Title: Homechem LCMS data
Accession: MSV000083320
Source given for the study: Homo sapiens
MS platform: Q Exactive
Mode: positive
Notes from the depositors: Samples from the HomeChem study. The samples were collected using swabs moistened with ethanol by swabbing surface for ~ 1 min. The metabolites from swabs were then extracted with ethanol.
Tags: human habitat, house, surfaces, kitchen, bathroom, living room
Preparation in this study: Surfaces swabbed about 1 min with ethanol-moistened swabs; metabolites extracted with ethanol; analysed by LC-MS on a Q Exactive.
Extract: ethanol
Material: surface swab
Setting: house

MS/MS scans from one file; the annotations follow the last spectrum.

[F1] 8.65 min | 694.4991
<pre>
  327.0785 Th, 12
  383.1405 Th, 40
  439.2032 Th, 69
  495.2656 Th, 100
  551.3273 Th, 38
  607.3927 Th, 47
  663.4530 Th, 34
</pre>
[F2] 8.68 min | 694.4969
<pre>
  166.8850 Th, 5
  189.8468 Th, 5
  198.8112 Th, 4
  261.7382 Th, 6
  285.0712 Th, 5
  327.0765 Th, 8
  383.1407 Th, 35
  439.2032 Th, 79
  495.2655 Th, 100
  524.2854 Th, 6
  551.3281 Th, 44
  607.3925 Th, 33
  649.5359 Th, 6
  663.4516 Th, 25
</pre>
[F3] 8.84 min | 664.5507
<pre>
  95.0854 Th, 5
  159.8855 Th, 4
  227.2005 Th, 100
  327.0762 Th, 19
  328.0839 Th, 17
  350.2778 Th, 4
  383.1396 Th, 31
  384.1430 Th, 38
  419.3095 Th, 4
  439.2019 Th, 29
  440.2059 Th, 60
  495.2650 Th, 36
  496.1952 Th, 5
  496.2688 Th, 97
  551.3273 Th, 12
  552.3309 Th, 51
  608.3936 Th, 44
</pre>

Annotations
F1 (694.4991): No annotation.
F2 (694.4969): No confident match or formula.
F3 (664.5507): No confident match or formula.
